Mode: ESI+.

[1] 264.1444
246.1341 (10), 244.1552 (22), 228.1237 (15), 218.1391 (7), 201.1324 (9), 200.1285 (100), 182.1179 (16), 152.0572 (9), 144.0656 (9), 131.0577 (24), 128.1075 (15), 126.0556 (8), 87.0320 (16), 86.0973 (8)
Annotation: Likely formula C11H21NO6 ([M+H]+, ion C11H22NO6+). Class: Carboxylic acids and derivatives. (p = 0.97). RT 25 s.
Ranked candidates for C11H21NO6 [M+H]+: CC(C)CC(NCC(=O)C(O)C(O)CO)C(=O)O (0.19); CC(C)CC(NCC1(O)OCC(O)C1O)C(=O)O (in silico) (0.16); other (0.65)
Peak formulas, by exact mass: 86.0973: C5H12N+; 126.0556: C6H8NO2+; 128.1075: C7H14NO+; 144.0656: C6H10NO3+; 182.1179: C10H16NO2+ (CH6O4 lost); 200.1285: C10H18NO3+ (CH2O2 + H2O lost); 218.1391: C10H20NO4+ (CH2O2 lost); 228.1237: C11H18NO4+ (2 H2O lost); 246.1341: C11H20NO5+ (H2O lost)

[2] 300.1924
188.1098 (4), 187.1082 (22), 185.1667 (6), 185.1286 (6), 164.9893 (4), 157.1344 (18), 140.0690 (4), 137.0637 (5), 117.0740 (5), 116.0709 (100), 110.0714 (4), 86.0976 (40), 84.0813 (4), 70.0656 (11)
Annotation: Likely formula C14H25N3O4 ([M+H]+, ion C14H26N3O4+). Class: Carboxylic acids and derivatives. (p = 0.97). RT 68 s.
Ranked candidates for C14H25N3O4 [M+H]+: Ala-Ile-Pro, CCC(C)C(NC(=O)C(C)N)C(=O)N1CCCC1C(=O)O (0.11); Ala-Leu-Pro, CC(C)CC(NC(=O)C(C)N)C(=O)N1CCCC1C(=O)O (0.09); other (0.80)
Peak formulas, by exact mass: 70.0656: C4H8N+; 86.0976: C5H12N+; 116.0709: C5H10NO2+; 157.1344: C8H17N2O+; 185.1286: C9H17N2O2+; 187.1082: C8H15N2O3+

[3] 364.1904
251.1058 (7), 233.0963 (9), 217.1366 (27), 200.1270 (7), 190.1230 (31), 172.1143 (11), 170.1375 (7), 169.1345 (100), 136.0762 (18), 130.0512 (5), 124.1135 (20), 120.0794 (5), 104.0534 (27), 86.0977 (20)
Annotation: Likely formula C15H29N3O5S ([M+H]+, ion C15H30N3O5S+). (p = 0.98). RT 82 s.
Ranked candidates for C15H29N3O5S [M+H]+: Leu-Met-Thr, CSCCC(NC(=O)C(N)CC(C)C)C(=O)NC(C(=O)O)C(C)O (0.06); Ile-Met-Thr, CCC(C)C(N)C(=O)NC(CCSC)C(=O)NC(C(=O)O)C(C)O (0.04); other (0.90)
Peak formulas, by exact mass: 86.0977: C5H12N+; 104.0534: C4H10NS+; 130.0512: C5H8NO3+; 136.0762: C8H10NO+; 169.1345: C9H17N2O+; 190.1230: C12H16NO+; 233.0963: C9H17N2O3S+

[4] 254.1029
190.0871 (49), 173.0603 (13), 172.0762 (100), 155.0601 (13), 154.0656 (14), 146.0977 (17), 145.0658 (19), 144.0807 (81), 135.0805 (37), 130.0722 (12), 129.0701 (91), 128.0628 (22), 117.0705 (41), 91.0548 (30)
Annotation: Likely formula C12H15NO5 ([M+H]+, ion C12H16NO5+). (p = 0.99). RT 64 s.
Ranked candidates for C12H15NO5 [M+H]+: 4-amino-2-benzyl-2-hydroxypentanedioic acid, NC(CC(O)(Cc1ccccc1)C(=O)O)C(=O)O (0.30); NC(C(=O)O)C(O)C(Cc1ccccc1)C(=O)O (in silico) (0.04); 3-amino-2-hydroxy-2-(2-phenylethyl)butanedioic acid, NC(C(=O)O)C(O)(CCc1ccccc1)C(=O)O (0.04); other (0.62)
Peak formulas, by exact mass: 91.0548: C7H7+; 117.0705: C9H9+; 128.0628: C10H8+•; 129.0701: C10H9+; 135.0805: C9H11O+; 144.0807: C10H10N+; 145.0658: C10H9O+; 146.0977: C10H12N+; 154.0656: C11H8N+; 172.0762: C11H10NO+ (CH6O4 lost); 173.0603: C11H9O2+ (CH7NO3 lost); 190.0871: C11H12NO2+ (CH2O2 + H2O lost)

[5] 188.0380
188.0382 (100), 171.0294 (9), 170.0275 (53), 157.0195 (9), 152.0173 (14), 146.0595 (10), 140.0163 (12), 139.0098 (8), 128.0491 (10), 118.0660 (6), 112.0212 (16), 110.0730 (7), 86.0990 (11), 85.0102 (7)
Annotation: Likely formula C7H9NO3S ([M+H]+, ion C7H10NO3S+). (p = 0.95). RT 34 s.
Ranked candidates for C7H9NO3S [M+H]+: 5-(2-hydroxyethyl)-4-methyl-1,3-thiazole-2-carboxylic acid, Cc1nc(C(=O)O)sc1CCO (0.18); Nc1sc(CCO)cc1C(=O)O (in silico) (0.03); other (0.79)
Peak formulas, by exact mass: 85.0102: C4H5S+; 112.0212: C5H6NS+ (C2H4O3 lost); 139.0098: C6H5NOS+•; 140.0163: C6H6NOS+ (CH4O2 lost); 152.0173: C7H6NOS+ (2 H2O lost); 157.0195: C6H7NO2S+•; 170.0275: C7H8NO2S+ (H2O lost); 188.0382: C7H10NO3S+ precursor

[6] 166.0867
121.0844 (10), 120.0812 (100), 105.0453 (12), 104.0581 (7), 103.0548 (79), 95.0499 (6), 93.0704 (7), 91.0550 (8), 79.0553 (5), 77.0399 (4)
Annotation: Putatively Phenylalanine (C9H11NO2, [M+H]+): NC(Cc1ccccc1)C(=O)O. Belongs to Organic acids and derivatives / Carboxylic acids and derivatives. RT 31 s.
Peak formulas, by exact mass: 79.0553: C6H7+ (piece *c1ccccc1); 91.0550: C7H7+ benzyl/tropylium; 93.0704: C7H9+ (piece *Cc1ccccc1); 95.0499: C6H7O+ (C3H5NO lost); 103.0548: C8H7+ (CH5NO2 lost); 120.0812: C8H10N+ phenylalanine immonium

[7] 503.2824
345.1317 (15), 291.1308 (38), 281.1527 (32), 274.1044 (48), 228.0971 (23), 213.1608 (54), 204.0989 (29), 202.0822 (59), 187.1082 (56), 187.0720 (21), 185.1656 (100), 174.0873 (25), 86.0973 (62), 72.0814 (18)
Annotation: Likely formula C21H38N6O8 ([M+H]+, ion C21H39N6O8+). (p = 0.91). RT 37 s.
Peak formulas, by exact mass: 72.0814: C4H10N+; 86.0973: C5H12N+; 174.0873: C6H12N3O3+; 185.1656: C10H21N2O+; 187.0720: C7H11N2O4+; 187.1082: C8H15N2O3+; 202.0822: C7H12N3O4+; 204.0989: C7H14N3O4+; 213.1608: C11H21N2O2+; 228.0971: C7H12N6O3+•; 274.1044: C10H16N3O6+; 291.1308: C10H19N4O6+; 345.1317: C14H21N2O8+

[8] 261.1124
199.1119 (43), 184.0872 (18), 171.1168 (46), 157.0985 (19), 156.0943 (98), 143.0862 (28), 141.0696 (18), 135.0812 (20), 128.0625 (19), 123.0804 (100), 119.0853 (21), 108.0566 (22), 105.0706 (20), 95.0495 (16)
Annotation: Ion formula C15H17O4+; adduct and structure open. (p = 1.00). RT 111 s.
Peak formulas, by exact mass: 95.0495: C6H7O+; 105.0706: C8H9+; 108.0566: C7H8O+•; 119.0853: C9H11+; 123.0804: C8H11O+; 128.0625: C10H8+•; 135.0812: C9H11O+; 141.0696: C11H9+; 143.0862: C11H11+; 156.0943: C12H12+•; 171.1168: C13H15+ (C2H2O4 lost); 199.1119: C14H15O+ (CH2O3 lost)

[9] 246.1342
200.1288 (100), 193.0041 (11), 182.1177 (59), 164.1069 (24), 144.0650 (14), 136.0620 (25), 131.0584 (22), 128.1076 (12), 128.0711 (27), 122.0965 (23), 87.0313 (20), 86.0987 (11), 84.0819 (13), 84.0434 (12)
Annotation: Likely formula C11H19NO5 ([M+H]+, ion C11H20NO5+). Class: Carboxylic acids and derivatives. (p = 0.92). RT 24 s.
Ranked candidates for C11H19NO5 [M+H]+: CC(C)CC(C(=O)O)N1CC(O)CC1C(=O)O (0.41); CC(=O)C(CCC(=O)O)NC(C(=O)O)C(C)C (in silico) (0.03); other (0.56)
Peak formulas, by exact mass: 84.0819: C5H10N+; 122.0965: C8H12N+; 128.0711: C6H10NO2+; 128.1076: C7H14NO+; 144.0650: C6H10NO3+; 164.1069: C10H14NO+ (CH6O4 lost); 182.1177: C10H16NO2+ (CH2O2 + H2O lost); 200.1288: C10H18NO3+ (CH2O2 lost)

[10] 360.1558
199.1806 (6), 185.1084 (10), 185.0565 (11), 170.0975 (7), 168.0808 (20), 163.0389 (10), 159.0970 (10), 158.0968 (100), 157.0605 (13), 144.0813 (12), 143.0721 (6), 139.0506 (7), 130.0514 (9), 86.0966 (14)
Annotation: Likely formula C18H21N3O5 ([M+H]+, ion C18H22N3O5+). (p = 0.95). RT 116 s.
Ranked candidates for C18H21N3O5 [M+H]+: CC1NC(C(=O)NC(CCC(=O)O)C(=O)O)Cc2c1[nH]c1ccccc21 (in silico) (0.22); other (0.78)
Peak formulas, by exact mass: 86.0966: C5H12N+; 139.0506: C6H7N2O2+; 144.0813: C10H10N+; 157.0605: C6H9N2O3+; 158.0968: C11H12N+; 163.0389: C9H7O3+; 168.0808: C12H10N+; 170.0975: C12H12N+; 185.0565: C7H9N2O4+; 185.1084: C12H13N2+

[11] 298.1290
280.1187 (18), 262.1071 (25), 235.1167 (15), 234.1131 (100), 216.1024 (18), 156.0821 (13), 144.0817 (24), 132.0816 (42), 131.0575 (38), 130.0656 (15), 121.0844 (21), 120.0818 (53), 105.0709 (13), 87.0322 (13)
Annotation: Likely formula C14H19NO6 ([M+H]+, ion C14H20NO6+). Class: Carboxylic acids and derivatives. (p = 0.99). RT 33 s.
Ranked candidates for C14H19NO6 [M+H]+: O=C(O)C(Cc1ccccc1)NCC1(O)OCC(O)C1O (0.28); O=CC(NC(Cc1ccccc1)C(=O)O)C(O)C(O)CO (in silico) (0.05); O=C(O)C(Cc1ccccc1)N=CC(O)C(O)C(O)CO (in silico) (0.03); other (0.64)
Peak formulas, by exact mass: 105.0709: C8H9+; 120.0818: C8H10N+; 130.0656: C9H8N+; 132.0816: C9H10N+; 144.0817: C10H10N+; 156.0821: C11H10N+; 216.1024: C13H14NO2+ (CH6O4 lost); 234.1131: C13H16NO3+ (CH2O2 + H2O lost); 280.1187: C14H18NO5+ (H2O lost)

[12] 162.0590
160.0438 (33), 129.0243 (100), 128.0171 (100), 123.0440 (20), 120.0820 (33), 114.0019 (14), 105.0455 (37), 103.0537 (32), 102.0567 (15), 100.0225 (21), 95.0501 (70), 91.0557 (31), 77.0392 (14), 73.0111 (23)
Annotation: Ion formula C6H12NO2S+; adduct and structure open. Class: Carboxylic acids and derivatives. (p = 0.99). RT 20 s.
Ranked candidates for C6H11NO2S [M+H]+: 2-methyl-1,3-thiazinane-4-carboxylic acid, CC1NC(C(=O)O)CCS1 (0.08); 2-(ethenylamino)-4-sulfanylbutanoic acid, C=CNC(CCS)C(=O)O (0.03); 2-amino-4-ethenylsulfanylbutanoic acid, C=CSCCC(N)C(=O)O (0.03); other (0.86)
Peak formulas, by exact mass: 73.0111: C3H5S+ (C3H7NO2 lost); 77.0392: C6H5+ (H7NO2S lost); 95.0501: C6H7O+ (H5NOS lost); 100.0225: C4H6NS+ (C2H6O2 lost); 114.0019: C4H4NOS+ (C2H8O lost); 128.0171: C5H6NOS+ (CH6O lost)

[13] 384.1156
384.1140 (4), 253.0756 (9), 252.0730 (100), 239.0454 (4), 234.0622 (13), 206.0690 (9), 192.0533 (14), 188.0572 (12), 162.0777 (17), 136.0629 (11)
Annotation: Putatively S-N6-succinyladenosine (C14H17N5O8, [M+H]+): O=C(O)CC(Nc1ncnc2c1ncn2C1OC(CO)C(O)C1O)C(=O)O Stereochemistry is not determined. Belongs to Nucleosides, nucleotides, and analogues > Purine nucleosides. RT 40 s.
Peak formulas, by exact mass: 136.0629: C5H6N5+ protonated adenine; 162.0777: C7H8N5+; 188.0572: C8H6N5O+; 252.0730: C9H10N5O4+ (piece *n1cnc2c(NC(CC(=O)O)C(=O)O)ncnc21); 384.1140: C14H18N5O8+ precursor

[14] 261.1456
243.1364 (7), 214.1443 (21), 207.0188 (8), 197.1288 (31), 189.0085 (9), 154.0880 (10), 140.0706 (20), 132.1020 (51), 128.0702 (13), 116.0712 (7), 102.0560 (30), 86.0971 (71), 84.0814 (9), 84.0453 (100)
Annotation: Likely formula C11H20N2O5 ([M+H]+, ion C11H21N2O5+). Class: Carboxylic acids and derivatives. (p = 0.95). RT 42 s.
Ranked candidates for C11H20N2O5 [M+H]+: Glu-Leu, CC(C)CC(NC(=O)C(N)CCC(=O)O)C(=O)O (0.50); glutamylisoleucine, CCC(C)C(NC(=O)C(N)CCC(=O)O)C(=O)O (0.04); other (0.46)
Peak formulas, by exact mass: 84.0453: C4H6NO+; 84.0814: C5H10N+; 86.0971: C5H12N+; 102.0560: C4H8NO2+; 116.0712: C5H10NO2+; 128.0702: C6H10NO2+; 132.1020: C6H14NO2+; 140.0706: C7H10NO2+; 197.1288: C10H17N2O2+ (CH2O2 + H2O lost)

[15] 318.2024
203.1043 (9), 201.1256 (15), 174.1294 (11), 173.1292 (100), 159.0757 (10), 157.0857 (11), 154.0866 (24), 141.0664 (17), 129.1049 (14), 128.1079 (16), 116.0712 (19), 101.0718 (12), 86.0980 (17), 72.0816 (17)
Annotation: Likely formula C14H27N3O5 ([M+H]+, ion C14H28N3O5+). Class: Polypeptides. (p = 0.94). RT 55 s.
Ranked candidates for C14H27N3O5 [M+H]+: Thr-Val-Val, CC(C)C(NC(=O)C(NC(=O)C(N)C(C)O)C(C)C)C(=O)O (0.15); Ser-Leu-Val, CC(C)CC(NC(=O)C(N)CO)C(=O)NC(C(=O)O)C(C)C (0.03); other (0.82)
Peak formulas, by exact mass: 72.0816: C4H10N+; 101.0718: C4H9N2O+; 116.0712: C5H10NO2+; 128.1079: C7H14NO+; 141.0664: C6H9N2O2+; 154.0866: C8H12NO2+; 157.0857: C8H13O3+; 173.1292: C8H17N2O2+; 203.1043: C8H15N2O4+

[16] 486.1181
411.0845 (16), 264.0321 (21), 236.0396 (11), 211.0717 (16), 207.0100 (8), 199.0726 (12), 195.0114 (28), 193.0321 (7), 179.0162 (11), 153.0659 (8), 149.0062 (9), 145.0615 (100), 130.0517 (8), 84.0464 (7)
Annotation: Likely formula C19H23N3O10S ([M+H]+, ion C19H24N3O10S+). Class: Carboxylic acids and derivatives. (p = 0.95). RT 115 s.
Ranked candidates for C19H23N3O10S [M+H]+: NC(CCC(=O)NC(CSC(=Cc1ccc(O)c(O)c1)C(=O)O)C(=O)NCC(=O)O)C(=O)O (0.30); NC(CCC(=O)NC(CSc1c(C=CC(=O)O)ccc(O)c1O)C(=O)NCC(=O)O)C(=O)O (0.18); other (0.52)
Peak formulas, by exact mass: 145.0615: C5H9N2O3+; 149.0062: C8H5OS+; 153.0659: C7H9N2O2+; 179.0162: C9H7O2S+; 193.0321: C10H9O2S+; 195.0114: C9H7O3S+; 199.0726: C8H11N2O4+; 211.0717: C9H11N2O4+

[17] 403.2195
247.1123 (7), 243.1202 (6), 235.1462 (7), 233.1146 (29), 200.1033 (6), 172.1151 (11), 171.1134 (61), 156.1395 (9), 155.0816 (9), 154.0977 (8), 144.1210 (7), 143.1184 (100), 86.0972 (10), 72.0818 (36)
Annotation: Likely formula C17H30N4O7 ([M+H]+, ion C17H31N4O7+). (p = 0.94). RT 45 s.
Peak formulas, by exact mass: 72.0818: C4H10N+; 86.0972: C5H12N+; 143.1184: C7H15N2O+; 154.0977: C7H12N3O+; 155.0816: C7H11N2O2+; 156.1395: C9H18NO+; 171.1134: C8H15N2O2+; 200.1033: C8H14N3O3+; 233.1146: C9H17N2O5+; 243.1202: C7H19N2O7+

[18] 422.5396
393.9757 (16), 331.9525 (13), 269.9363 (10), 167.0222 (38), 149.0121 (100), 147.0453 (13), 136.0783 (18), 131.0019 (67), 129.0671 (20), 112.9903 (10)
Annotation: No confident match or formula. RT 86 s.

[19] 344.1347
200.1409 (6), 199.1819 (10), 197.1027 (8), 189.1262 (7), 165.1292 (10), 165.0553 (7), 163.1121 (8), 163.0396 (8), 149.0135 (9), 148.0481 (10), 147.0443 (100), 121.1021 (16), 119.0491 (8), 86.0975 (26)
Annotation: Ion formula C15H22NO8+; adduct and structure open. Class: Cinnamic acids and derivatives. (p = 1.00). RT 117 s.
Peak formulas, by exact mass: 119.0491: C8H7O+; 121.1021: C9H13+; 147.0443: C9H7O2+; 163.0396: C9H7O3+; 163.1121: C11H15O+; 165.0553: C9H9O3+; 197.1027: C7H17O6+

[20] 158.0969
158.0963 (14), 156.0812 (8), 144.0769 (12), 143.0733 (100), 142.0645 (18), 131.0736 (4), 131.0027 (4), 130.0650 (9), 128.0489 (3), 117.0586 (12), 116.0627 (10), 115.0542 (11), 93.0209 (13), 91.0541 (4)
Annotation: Ion formula C11H12N+; adduct and structure open. May be an in-source fragment. (p = 1.00). RT 114 s.
Peak formulas, by exact mass: 115.0542: C9H7+ (C2H5N lost); 117.0586: C8H7N+•; 130.0650: C9H8N+ (C2H4 lost); 143.0733: C10H9N+•; 158.0963: C11H12N+ precursor

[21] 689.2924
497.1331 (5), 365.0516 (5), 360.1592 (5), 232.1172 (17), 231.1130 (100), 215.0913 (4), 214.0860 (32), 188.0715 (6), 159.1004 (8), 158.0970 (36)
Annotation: No annotation. RT 115 s.

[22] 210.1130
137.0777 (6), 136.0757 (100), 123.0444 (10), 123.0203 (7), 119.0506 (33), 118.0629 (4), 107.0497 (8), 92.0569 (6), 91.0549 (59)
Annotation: Best structure, with high confidence: Tyrosine ethyl ester, CCOC(=O)C(N)Cc1ccc(O)cc1 (C11H15NO3, [M+H]+). Class: Carboxylic acids and derivatives. (p = 0.93). RT 85 s.
Ranked candidates for C11H15NO3 [M+H]+: Tyrosine ethyl ester, CCOC(=O)C(N)Cc1ccc(O)cc1 (0.93); other (0.07)
Peak formulas, by exact mass: 91.0549: C7H7+ benzyl/tropylium; 107.0497: C7H7O+ hydroxybenzyl; 123.0444: C7H7O2+ (C4H9NO lost); 136.0757: C8H10NO+ tyrosine immonium

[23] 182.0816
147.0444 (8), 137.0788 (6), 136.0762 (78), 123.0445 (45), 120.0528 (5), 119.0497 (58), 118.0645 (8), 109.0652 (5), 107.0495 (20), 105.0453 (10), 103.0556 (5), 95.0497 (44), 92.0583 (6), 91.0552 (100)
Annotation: Neutral formula C9H11NO3 ([M+H]+); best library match Tyrosine, SMILES NC(Cc1ccc(O)cc1)C(=O)O. No standard was run, so an isomer is possible. Compound class: Organic acids and derivatives / Carboxylic acids and derivatives. RT 20 s.
Peak formulas, by exact mass: 91.0552: C7H7+ benzyl/tropylium; 95.0497: C6H7O+ (piece *c1ccc(O)cc1); 103.0556: C8H7+ (CH5NO3 lost); 107.0495: C7H7O+ hydroxybenzyl; 109.0652: C7H9O+ (piece *Cc1ccc(O)cc1); 119.0497: C8H7O+ (CH5NO2 lost); 123.0445: C7H7O2+ (C2H5NO lost); 136.0762: C8H10NO+ tyrosine immonium; 147.0444: C9H7O2+ (H2O + NH3 lost)

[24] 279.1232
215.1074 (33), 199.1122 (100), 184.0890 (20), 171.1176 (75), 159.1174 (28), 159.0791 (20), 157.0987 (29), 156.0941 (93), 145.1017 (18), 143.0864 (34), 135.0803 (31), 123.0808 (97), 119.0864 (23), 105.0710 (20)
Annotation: Likely formula C15H18O5 ([M+H]+, ion C15H19O5+). (p = 0.90). RT 111 s.
Peak formulas, by exact mass: 105.0710: C8H9+; 119.0864: C9H11+; 123.0808: C8H11O+; 135.0803: C9H11O+; 143.0864: C11H11+; 145.1017: C11H13+; 156.0941: C12H12+•; 159.1174: C12H15+; 171.1176: C13H15+; 184.0890: C13H12O+•; 199.1122: C14H15O+ (CH4O4 lost); 215.1074: C14H15O2+ (CH2O2 + H2O lost)

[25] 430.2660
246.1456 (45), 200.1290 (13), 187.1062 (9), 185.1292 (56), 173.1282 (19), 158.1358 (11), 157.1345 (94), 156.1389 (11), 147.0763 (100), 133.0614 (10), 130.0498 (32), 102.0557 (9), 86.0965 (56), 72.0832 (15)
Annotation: Likely formula C19H35N5O6 ([M+H]+, ion C19H36N5O6+). Class: Polypeptides. (p = 0.96). RT 71 s.
Ranked candidates for C19H35N5O6 [M+H]+: CCC(C)C(NC(=O)C(C)N)C(=O)NC(C(=O)NC(CCC(N)=O)C(=O)O)C(C)C (in silico) (0.06); CC(C)CC(NC(=O)C(C)N)C(=O)NC(C(=O)NC(CCC(N)=O)C(=O)O)C(C)C (in silico) (0.04); other (0.90)
Peak formulas, by exact mass: 86.0965: C5H12N+; 102.0557: C4H8NO2+; 130.0498: C5H8NO3+; 133.0614: C4H9N2O3+; 147.0763: C5H11N2O3+; 156.1389: C9H18NO+; 157.1345: C8H17N2O+; 173.1282: C8H17N2O2+; 185.1292: C9H17N2O2+; 200.1290: C10H18NO3+; 246.1456: C10H20N3O4+

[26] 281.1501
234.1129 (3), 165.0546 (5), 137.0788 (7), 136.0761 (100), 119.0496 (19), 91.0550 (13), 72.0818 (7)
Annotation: Formula C14H20N2O4, ion [M+H]+. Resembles Tyrosyl-Valine (CC(C)C(NC(=O)C(N)Cc1ccc(O)cc1)C(=O)O) but not peak for peak; possibly an isomer. Class: Carboxylic acids and derivatives. RT 38 s.
Peak formulas, by exact mass: 72.0818: C4H10N+; 91.0550: C7H7+; 119.0496: C8H7O+; 136.0761: C8H10NO+; 165.0546: C9H9O3+

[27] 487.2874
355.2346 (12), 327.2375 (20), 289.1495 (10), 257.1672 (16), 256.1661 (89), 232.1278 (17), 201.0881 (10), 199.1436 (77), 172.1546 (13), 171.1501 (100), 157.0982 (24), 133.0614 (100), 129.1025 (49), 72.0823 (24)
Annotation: Likely formula C21H38N6O7 ([M+H]+, ion C21H39N6O7+). Class: Polypeptides. (p = 0.98). RT 82 s.
Ranked candidates for C21H38N6O7 [M+H]+: CC(C)C(N)C(=O)NC(C(=O)NCC(=O)NC(C(=O)NC(CC(N)=O)C(=O)O)C(C)C)C(C)C (in silico) (0.15); CC(C)C(N)C(=O)NCC(=O)NC(C(=O)NC(C(=O)NC(CC(N)=O)C(=O)O)C(C)C)C(C)C (in silico) (0.07); other (0.78)
Peak formulas, by exact mass: 129.1025: C6H13N2O+; 133.0614: C4H9N2O3+; 157.0982: C7H13N2O2+; 171.1501: C9H19N2O+; 256.1661: C12H22N3O3+; 327.2375: C11H31N6O5+; 355.2346: C17H31N4O4+

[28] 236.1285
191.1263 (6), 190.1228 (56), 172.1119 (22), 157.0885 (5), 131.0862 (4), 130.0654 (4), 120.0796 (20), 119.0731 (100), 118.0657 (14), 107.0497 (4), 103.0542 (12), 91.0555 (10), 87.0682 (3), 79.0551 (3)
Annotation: Likely formula C13H17NO3 ([M+H]+, ion C13H18NO3+). Class: Carboxylic acids and derivatives. (p = 0.95). RT 62 s.
Ranked candidates for C13H17NO3 [M+H]+: CC(=O)C(C)NC(Cc1ccccc1)C(=O)O (in silico) (0.19); other (0.81)
Peak formulas, by exact mass: 91.0555: C7H7+; 103.0542: C8H7+; 107.0497: C7H7O+; 118.0657: C8H8N+; 119.0731: C8H9N+•; 131.0862: C10H11+; 172.1119: C12H14N+ (CH2O2 + H2O lost); 190.1228: C12H16NO+ (CH2O2 lost)

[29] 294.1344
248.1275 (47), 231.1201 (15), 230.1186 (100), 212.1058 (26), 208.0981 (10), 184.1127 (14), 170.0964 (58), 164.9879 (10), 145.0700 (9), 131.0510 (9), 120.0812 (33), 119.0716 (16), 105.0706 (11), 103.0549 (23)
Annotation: Likely formula C15H19NO5 ([M+H]+, ion C15H20NO5+). Class: Carboxylic acids and derivatives. (p = 0.95). RT 92 s.
Ranked candidates for C15H19NO5 [M+H]+: CC(=O)C(CCC(=O)O)NC(Cc1ccccc1)C(=O)O (in silico) (0.17); other (0.83)
Peak formulas, by exact mass: 103.0549: C8H7+; 105.0706: C8H9+; 119.0716: C5H11O3+; 120.0812: C8H10N+; 170.0964: C12H12N+; 184.1127: C13H14N+; 208.0981: C11H14NO3+ (C4H6O2 lost); 212.1058: C11H16O4+•; 230.1186: C14H16NO2+ (CH2O2 + H2O lost)

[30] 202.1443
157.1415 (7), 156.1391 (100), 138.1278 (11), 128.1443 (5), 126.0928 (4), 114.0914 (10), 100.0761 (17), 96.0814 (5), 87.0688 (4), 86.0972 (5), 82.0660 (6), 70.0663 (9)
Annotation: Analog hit: 1-Methylpiperidine-2-carboxylic acid | CN1CCCCC1C(=O)O | [M+H]+ | delta +58.0419 | +C3H6O. So [M+H]+ of C10H19NO3. The formula is firmer than the structure. RT 36 s.
Peak formulas, by exact mass: 70.0663: C4H8N+; 82.0660: C5H8N+; 96.0814: C6H10N+; 100.0761: C5H10NO+; 114.0914: C6H12NO+ (C4H8O2 lost); 156.1391: C9H18NO+ (CH2O2 lost)

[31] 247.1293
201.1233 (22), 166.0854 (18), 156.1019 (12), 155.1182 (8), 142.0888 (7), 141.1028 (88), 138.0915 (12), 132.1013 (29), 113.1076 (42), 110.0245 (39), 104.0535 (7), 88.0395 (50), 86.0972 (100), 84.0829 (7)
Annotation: C10H18N2O5, [M+H]+: aspartylleucine or an isomer (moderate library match). CC(C)CC(NC(=O)C(N)CC(=O)O)C(=O)O. Belongs to Carboxylic acids and derivatives. RT 41 s.
Peak formulas, by exact mass: 86.0972: C5H12N+; 88.0395: C3H6NO2+; 110.0245: C5H4NO2+; 113.1076: C6H13N2+; 141.1028: C7H13N2O+; 155.1182: C8H15N2O+ (C2H4O4 lost); 156.1019: C8H14NO2+ (C2H5NO3 lost); 201.1233: C9H17N2O3+ (CH2O2 lost)

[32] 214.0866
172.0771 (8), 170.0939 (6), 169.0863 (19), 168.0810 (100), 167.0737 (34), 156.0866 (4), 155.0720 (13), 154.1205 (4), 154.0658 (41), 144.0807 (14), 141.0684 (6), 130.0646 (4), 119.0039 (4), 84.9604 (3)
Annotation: Likely formula C13H11NO2 ([M+H]+, ion C13H12NO2+). (p = 0.95). RT 115 s.
Ranked candidates for C13H11NO2 [M+H]+: 5-(1H-indol-3-yl)penta-2,4-dienoic acid, O=C(O)C=CC=Cc1c[nH]c2ccccc12 (0.07); 2-(3H-pyrrolo[1,2-a]indol-3-yl)acetic acid, O=C(O)CC1C=Cn2c1cc1ccccc12 (0.05); other (0.88)
Peak formulas, by exact mass: 144.0807: C10H10N+ (C3H2O2 lost); 154.0658: C11H8N+ (C2H4O2 lost); 167.0737: C12H9N+•; 168.0810: C12H10N+ (CH2O2 lost); 172.0771: C11H10NO+ (C2H2O lost)

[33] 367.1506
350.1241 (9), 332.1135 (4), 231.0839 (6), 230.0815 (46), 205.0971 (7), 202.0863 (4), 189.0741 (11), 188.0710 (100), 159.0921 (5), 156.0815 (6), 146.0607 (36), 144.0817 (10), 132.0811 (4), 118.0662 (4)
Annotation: Ion formula C17H23N2O7+; adduct and structure open. (p = 1.00). RT 33 s.
Peak formulas, by exact mass: 132.0811: C9H10N+; 144.0817: C10H10N+; 146.0607: C9H8NO+; 156.0815: C11H10N+; 159.0921: C10H11N2+; 188.0710: C11H10NO2+; 202.0863: C12H12NO2+; 205.0971: C11H13N2O2+; 230.0815: C13H12NO3+; 350.1241: C17H20NO7+ (NH3 lost)

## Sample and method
Organism or sample type: Malus domestica
Acquired on: maXis
This injection: strain: Ribston Pippin; material: apple cider
Accession: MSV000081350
